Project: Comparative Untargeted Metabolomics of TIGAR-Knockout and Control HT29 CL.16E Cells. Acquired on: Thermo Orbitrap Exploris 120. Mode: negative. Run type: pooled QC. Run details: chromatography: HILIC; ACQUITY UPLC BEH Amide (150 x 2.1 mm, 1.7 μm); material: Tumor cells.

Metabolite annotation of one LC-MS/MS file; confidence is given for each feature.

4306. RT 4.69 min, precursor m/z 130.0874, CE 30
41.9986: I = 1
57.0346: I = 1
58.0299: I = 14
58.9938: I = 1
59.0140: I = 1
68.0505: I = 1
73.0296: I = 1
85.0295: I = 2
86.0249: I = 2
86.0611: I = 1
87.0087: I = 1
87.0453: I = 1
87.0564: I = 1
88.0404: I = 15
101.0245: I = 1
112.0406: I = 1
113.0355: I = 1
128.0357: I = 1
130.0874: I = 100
The ion is C6H12NO2-. (p = 1.00).
Peak formulas, by exact mass: 41.9986 = CNO- (loss of C5H12O); 58.0299 = C2H4NO- (loss of C4H8O); 59.0140 = C2H3O2- (loss of C4H9N); 73.0296 = C3H5O2- (loss of C3H7N); 85.0295 = C4H5O2- (loss of C2H7N); 86.0249 = C3H4NO2- (loss of C3H8); 86.0611 = C4H8NO- (loss of C2H4O); 87.0453 = C4H7O2- (loss of C2H5N); 88.0404 = C3H6NO2- (loss of C3H6); 130.0874 = precursor

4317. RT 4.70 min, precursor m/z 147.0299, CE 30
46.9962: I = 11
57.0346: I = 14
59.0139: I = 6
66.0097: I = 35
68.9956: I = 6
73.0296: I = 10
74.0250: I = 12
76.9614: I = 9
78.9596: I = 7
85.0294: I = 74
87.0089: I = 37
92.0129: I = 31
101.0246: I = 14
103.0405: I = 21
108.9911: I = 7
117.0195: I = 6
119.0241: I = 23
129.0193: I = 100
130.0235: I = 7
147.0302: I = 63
The ion is C5H7O5-. (p = 1.00).
Peak formulas, by exact mass: 57.0346 = C3H5O- (loss of C2H2O4); 59.0139 = C2H3O2- (loss of C3H4O3); 73.0296 = C3H5O2- (loss of C2H2O3); 85.0294 = C4H5O2- (loss of CH2O3); 87.0089 = C3H3O3- (loss of C2H4O2); 101.0246 = C4H5O3- (loss of CH2O2); 103.0405 = C4H7O3- (loss of CO2); 117.0195 = C4H5O4- (loss of CH2O); 129.0193 = C5H5O4- (loss of H2O); 147.0302 = precursor

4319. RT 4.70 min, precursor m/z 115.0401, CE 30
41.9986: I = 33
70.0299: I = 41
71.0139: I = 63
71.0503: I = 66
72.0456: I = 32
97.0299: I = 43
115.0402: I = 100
C5H7O3-; most likely C5H8O3 as [M-H]-. No structure assigned. (p = 0.91).
Peak formulas, by exact mass: 71.0139 = C3H3O2- (loss of C2H4O); 71.0503 = C4H7O- (loss of CO2); 97.0299 = C5H5O2- (loss of H2O); 115.0402 = precursor

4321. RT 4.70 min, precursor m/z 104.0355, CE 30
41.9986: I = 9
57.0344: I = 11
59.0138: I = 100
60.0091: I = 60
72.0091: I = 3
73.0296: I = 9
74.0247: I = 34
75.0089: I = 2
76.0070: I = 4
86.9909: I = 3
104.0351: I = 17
C3H6NO3-; most likely C3H7NO3 as [M-H]-. No structure assigned. (p = 0.97).
Peak formulas, by exact mass: 41.9986 = CNO- (loss of C2H6O2); 59.0138 = C2H3O2- (loss of CH3NO); 60.0091 = CH2NO2- (loss of C2H4O); 74.0247 = C2H4NO2- (loss of CH2O); 104.0351 = precursor
Chance of each structure for C3H7NO3 [M-H]-: 2-nitro-1-propanol, CC(CO)[N+](=O)[O-] (0.15); SERINE, NC(CO)C(=O)O (0.10); 3-Nitropropanol, O=[N+]([O-])CCCO (0.03); N,N-bis(hydroxymethyl)formamide, O=CN(CO)CO (0.03); other (0.69)

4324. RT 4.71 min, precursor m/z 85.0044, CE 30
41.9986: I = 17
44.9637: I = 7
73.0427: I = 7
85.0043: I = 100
The ion is C2HN2O2-. (p = 0.92).
Peak formulas, by exact mass: 41.9986 = CNO- (loss of HNCO); 85.0043 = precursor

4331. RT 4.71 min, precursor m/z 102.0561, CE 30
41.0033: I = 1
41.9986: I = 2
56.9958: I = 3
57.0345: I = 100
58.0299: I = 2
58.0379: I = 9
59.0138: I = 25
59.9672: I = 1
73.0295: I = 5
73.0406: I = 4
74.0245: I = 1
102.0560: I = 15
C4H8NO2-; most likely C4H9NO2 as [M-H]-. No structure assigned. (p = 0.97).
Peak formulas, by exact mass: 57.0345 = C3H5O- (loss of CH3NO); 59.0138 = C2H3O2- (loss of C2H5N); 73.0295 = C3H5O2- (loss of CH3N); 102.0560 = precursor
Chance of each structure for C4H9NO2 [M-H]-: gamma-Aminobutyric acid, NCCCC(=O)O (0.30); 2-hydroxybutanamide, CCC(O)C(N)=O (0.06); other (0.64)

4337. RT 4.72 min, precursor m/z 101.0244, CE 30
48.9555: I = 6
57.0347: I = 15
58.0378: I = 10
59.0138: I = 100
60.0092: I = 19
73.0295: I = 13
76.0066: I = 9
The ion is C4H5O3-. (p = 1.00).
Peak formulas, by exact mass: 57.0347 = C3H5O- (loss of CO2); 59.0138 = C2H3O2- (loss of C2H2O); 73.0295 = C3H5O2- (loss of CO)

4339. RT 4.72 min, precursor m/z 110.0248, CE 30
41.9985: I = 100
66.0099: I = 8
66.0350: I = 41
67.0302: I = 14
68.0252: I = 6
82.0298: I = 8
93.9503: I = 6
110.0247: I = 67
The ion is C5H4NO2-. May be an in-source fragment. (p = 1.00).
Peak formulas, by exact mass: 41.9985 = CNO- (loss of C4H4O); 66.0350 = C4H4N- (loss of CO2); 82.0298 = C4H4NO- (loss of CO); 110.0247 = precursor

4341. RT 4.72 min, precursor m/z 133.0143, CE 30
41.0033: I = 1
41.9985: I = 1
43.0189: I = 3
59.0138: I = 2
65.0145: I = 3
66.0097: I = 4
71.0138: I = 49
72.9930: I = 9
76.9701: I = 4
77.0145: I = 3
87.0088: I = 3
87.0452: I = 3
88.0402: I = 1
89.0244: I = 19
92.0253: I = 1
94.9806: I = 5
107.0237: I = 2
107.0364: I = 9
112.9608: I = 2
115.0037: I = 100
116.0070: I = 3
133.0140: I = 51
The ion is C4H5O5-. Likely class: Hydroxy acids and derivatives. (p = 1.00).
Peak formulas, by exact mass: 71.0138 = C3H3O2- (loss of CH2O3); 72.9930 = C2HO3- (loss of C2H4O2); 89.0244 = C3H5O3- (loss of CO2); 115.0037 = C4H3O4- (loss of H2O); 133.0140 = precursor

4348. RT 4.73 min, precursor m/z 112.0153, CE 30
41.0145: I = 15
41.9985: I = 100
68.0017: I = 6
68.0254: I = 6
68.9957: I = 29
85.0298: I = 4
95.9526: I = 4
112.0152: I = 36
C3H2N3O2-; most likely C3H3N3O2 as [M-H]-. No structure assigned. Likely class: Diazines. (p = 0.98).
Peak formulas, by exact mass: 41.9985 = CNO- (loss of C2H2N2O); 112.0152 = precursor
Chance of each structure for C3H3N3O2 [M-H]-: 2H-1,2,4-triazine-3,5-dione, O=c1cn[nH]c(=O)[nH]1 (0.39); 2-amino-1H-imidazole-4,5-dione, NC1=NC(=O)C(=O)N1 (0.05); other (0.56)

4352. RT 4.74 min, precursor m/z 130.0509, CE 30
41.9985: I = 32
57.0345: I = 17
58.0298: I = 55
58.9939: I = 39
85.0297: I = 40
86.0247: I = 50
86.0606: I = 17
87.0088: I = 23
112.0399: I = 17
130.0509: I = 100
The ion is C5H8NO3-. (p = 0.97).
Peak formulas, by exact mass: 41.9985 = CNO- (loss of C4H8O2); 57.0345 = C3H5O- (loss of C2H3NO2); 58.0298 = C2H4NO- (loss of C3H4O2); 85.0297 = C4H5O2- (loss of CH3NO); 86.0247 = C3H4NO2- (loss of C2H4O); 86.0606 = C4H8NO- (loss of CO2); 87.0088 = C3H3O3- (loss of C2H5N); 112.0399 = C5H6NO2- (loss of H2O); 130.0509 = precursor

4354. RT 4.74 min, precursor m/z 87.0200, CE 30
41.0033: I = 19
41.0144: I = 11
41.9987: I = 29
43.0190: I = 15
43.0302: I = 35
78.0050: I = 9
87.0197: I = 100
The ion is C2H3N2O2-. (p = 0.99).
Peak formulas, by exact mass: 41.9987 = CNO- (loss of CH3NO); 87.0197 = precursor

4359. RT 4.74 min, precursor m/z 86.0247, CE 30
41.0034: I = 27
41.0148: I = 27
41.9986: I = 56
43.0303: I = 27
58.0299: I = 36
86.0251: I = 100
The ion is C3H4NO2-. (p = 0.96).
Peak formulas, by exact mass: 41.0034 = C2HO- (loss of CH3NO); 41.9986 = CNO- (loss of C2H4O); 58.0299 = C2H4NO- (loss of CO); 86.0251 = precursor

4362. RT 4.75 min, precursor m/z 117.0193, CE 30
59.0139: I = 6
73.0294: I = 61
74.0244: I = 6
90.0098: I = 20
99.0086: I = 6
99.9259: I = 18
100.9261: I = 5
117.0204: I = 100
The ion is C4H5O4-. (p = 1.00).
Peak formulas, by exact mass: 59.0139 = C2H3O2- (loss of C2H2O2); 73.0294 = C3H5O2- (loss of CO2); 99.0086 = C4H3O3- (loss of H2O); 117.0204 = precursor

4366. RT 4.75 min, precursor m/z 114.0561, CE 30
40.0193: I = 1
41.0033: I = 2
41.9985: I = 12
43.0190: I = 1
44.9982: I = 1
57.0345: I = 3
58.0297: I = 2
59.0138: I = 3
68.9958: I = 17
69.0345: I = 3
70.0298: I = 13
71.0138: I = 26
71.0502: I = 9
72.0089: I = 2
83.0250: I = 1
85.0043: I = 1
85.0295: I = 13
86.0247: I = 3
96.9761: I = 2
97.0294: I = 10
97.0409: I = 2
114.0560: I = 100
The ion is C5H8NO2-. (p = 1.00).
Peak formulas, by exact mass: 40.0193 = C2H2N- (loss of C3H6O2); 41.0033 = C2HO- (loss of C3H7NO); 41.9985 = CNO- (loss of C4H8O); 43.0190 = C2H3O- (loss of C3H5NO); 44.9982 = CHO2- (loss of C4H7N); 57.0345 = C3H5O- (loss of C2H3NO); 58.0297 = C2H4NO- (loss of C3H4O); 59.0138 = C2H3O2- (loss of C3H5N); 69.0345 = C4H5O- (loss of CH3NO); 70.0298 = C3H4NO- (loss of C2H4O); 71.0138 = C3H3O2- (loss of C2H5N); 71.0502 = C4H7O- (loss of HNCO); 72.0089 = C2H2NO2- (loss of C3H6); 85.0295 = C4H5O2- (loss of CH3N); 86.0247 = C3H4NO2- (loss of C2H4); 97.0294 = C5H5O2- (loss of NH3); 114.0560 = precursor

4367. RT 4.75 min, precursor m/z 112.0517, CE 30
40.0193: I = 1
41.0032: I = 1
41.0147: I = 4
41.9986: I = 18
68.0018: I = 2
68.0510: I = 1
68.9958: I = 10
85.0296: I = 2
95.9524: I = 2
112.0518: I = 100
C4H6N3O-; most likely C4H7N3O as [M-H]-. No structure assigned. (p = 1.00).
Peak formulas, by exact mass: 40.0193 = C2H2N- (loss of C2H4N2O); 41.0032 = C2HO- (loss of C2H5N3); 41.9986 = CNO- (loss of C3H6N2); 68.0018 = C2N2O-•; 112.0518 = precursor
Chance of each structure for C4H7N3O [M-H]-: Creatinine, CN1CC(=O)NC1=N (0.10); other (0.90)

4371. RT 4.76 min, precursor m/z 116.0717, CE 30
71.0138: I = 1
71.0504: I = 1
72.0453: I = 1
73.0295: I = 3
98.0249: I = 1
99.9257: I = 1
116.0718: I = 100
C5H10NO2-; most likely C5H11NO2 as [M-H]-. No structure assigned. (p = 0.95).
Peak formulas, by exact mass: 71.0138 = C3H3O2- (loss of C2H7N); 71.0504 = C4H7O- (loss of CH3NO); 72.0453 = C3H6NO- (loss of C2H4O); 73.0295 = C3H5O2- (loss of C2H5N); 116.0718 = precursor

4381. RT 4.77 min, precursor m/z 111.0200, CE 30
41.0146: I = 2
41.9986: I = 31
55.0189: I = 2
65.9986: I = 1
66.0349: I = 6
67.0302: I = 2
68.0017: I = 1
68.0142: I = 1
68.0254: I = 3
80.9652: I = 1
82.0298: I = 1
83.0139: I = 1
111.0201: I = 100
The ion is C4H3N2O2-. (p = 1.00).
Peak formulas, by exact mass: 41.9986 = CNO- (loss of C3H3NO); 55.0189 = C3H3O- (loss of CN2O); 67.0302 = C3H3N2- (loss of CO2); 111.0201 = precursor

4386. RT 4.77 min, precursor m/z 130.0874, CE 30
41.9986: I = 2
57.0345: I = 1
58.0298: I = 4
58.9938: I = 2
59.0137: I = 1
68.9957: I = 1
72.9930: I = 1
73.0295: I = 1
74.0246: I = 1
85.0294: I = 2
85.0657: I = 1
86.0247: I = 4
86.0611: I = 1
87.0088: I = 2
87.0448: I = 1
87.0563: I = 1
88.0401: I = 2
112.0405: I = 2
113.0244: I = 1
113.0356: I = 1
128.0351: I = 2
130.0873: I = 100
The ion is C6H12NO2-. (p = 0.99).
Peak formulas, by exact mass: 41.9986 = CNO- (loss of C5H12O); 57.0345 = C3H5O- (loss of C3H7NO); 58.0298 = C2H4NO- (loss of C4H8O); 59.0137 = C2H3O2- (loss of C4H9N); 73.0295 = C3H5O2- (loss of C3H7N); 74.0246 = C2H4NO2- (loss of C4H8); 85.0294 = C4H5O2- (loss of C2H7N); 85.0657 = C5H9O- (loss of CH3NO); 86.0247 = C3H4NO2- (loss of C3H8); 86.0611 = C4H8NO- (loss of C2H4O); 87.0448 = C4H7O2- (loss of C2H5N); 88.0401 = C3H6NO2- (loss of C3H6); 130.0873 = precursor

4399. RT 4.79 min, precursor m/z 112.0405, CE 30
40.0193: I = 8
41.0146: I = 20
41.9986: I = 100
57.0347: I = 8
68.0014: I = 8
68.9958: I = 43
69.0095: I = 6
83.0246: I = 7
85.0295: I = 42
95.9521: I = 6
The ion is C5H6NO2-. (p = 0.97).
Peak formulas, by exact mass: 40.0193 = C2H2N- (loss of C3H4O2); 41.9986 = CNO- (loss of C4H6O); 57.0347 = C3H5O- (loss of C2HNO); 85.0295 = C4H5O2- (loss of HCN)

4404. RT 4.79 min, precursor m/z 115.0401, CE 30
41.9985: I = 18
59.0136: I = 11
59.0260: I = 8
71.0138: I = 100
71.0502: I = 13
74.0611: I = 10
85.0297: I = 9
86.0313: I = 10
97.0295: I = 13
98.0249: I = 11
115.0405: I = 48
C5H7O3-; most likely C5H8O3 as [M-H]-. No structure assigned. (p = 0.91).
Peak formulas, by exact mass: 59.0136 = C2H3O2- (loss of C3H4O); 71.0138 = C3H3O2- (loss of C2H4O); 71.0502 = C4H7O- (loss of CO2); 85.0297 = C4H5O2- (loss of CH2O); 97.0295 = C5H5O2- (loss of H2O); 115.0405 = precursor

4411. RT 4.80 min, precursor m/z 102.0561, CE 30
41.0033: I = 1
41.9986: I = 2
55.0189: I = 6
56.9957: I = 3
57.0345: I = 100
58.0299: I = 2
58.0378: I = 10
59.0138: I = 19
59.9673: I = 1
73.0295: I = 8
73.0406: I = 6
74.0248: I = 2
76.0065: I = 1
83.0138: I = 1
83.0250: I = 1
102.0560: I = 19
C4H8NO2-; most likely C4H9NO2 as [M-H]-. No structure assigned. (p = 0.96).
Peak formulas, by exact mass: 55.0189 = C3H3O- (loss of CH5NO); 57.0345 = C3H5O- (loss of CH3NO); 59.0138 = C2H3O2- (loss of C2H5N); 73.0295 = C3H5O2- (loss of CH3N); 102.0560 = precursor
Chance of each structure for C4H9NO2 [M-H]-: gamma-Aminobutyric acid, NCCCC(=O)O (0.30); 2-hydroxybutanamide, CCC(O)C(N)=O (0.06); other (0.64)

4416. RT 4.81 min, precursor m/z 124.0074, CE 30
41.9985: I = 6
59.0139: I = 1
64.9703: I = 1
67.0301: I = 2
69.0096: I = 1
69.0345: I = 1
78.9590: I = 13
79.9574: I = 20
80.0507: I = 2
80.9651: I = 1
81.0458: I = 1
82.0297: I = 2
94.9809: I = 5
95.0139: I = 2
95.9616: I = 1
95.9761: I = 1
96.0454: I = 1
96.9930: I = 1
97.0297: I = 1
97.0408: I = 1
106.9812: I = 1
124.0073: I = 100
The ion is C2H6NO3S-. (p = 1.00).
Peak formulas, by exact mass: 41.9985 = CNO- (loss of CH6O2S); 59.0139 = C2H3O2- (loss of H3NOS); 64.9703 = HO2S- (loss of C2H5NO); 94.9809 = CH3O3S- (loss of CH3N); 124.0073 = precursor

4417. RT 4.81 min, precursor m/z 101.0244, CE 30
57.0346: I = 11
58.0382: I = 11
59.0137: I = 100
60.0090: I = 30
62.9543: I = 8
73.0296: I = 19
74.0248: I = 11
The ion is C4H5O3-. (p = 1.00).
Peak formulas, by exact mass: 57.0346 = C3H5O- (loss of CO2); 59.0137 = C2H3O2- (loss of C2H2O); 73.0296 = C3H5O2- (loss of CO)

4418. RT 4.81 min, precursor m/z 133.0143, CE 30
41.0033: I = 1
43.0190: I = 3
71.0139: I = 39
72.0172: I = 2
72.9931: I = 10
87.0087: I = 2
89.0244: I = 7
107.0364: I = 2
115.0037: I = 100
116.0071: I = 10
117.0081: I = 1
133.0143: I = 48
Neutral formula C4H6O5 ([M-H]-); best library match Malic acid, SMILES O=C(O)CC(O)C(=O)O.
Peak formulas, by exact mass: 41.0033 = C2HO- (loss of C2H4O4); 43.0190 = C2H3O- (loss of C2H2O4); 71.0139 = C3H3O2- (loss of CH2O3); 72.9931 = C2HO3- (loss of C2H4O2); 87.0087 = C3H3O3- (loss of CH2O2); 89.0244 = C3H5O3- (loss of CO2); 115.0037 = C4H3O4- (loss of H2O); 133.0143 = precursor
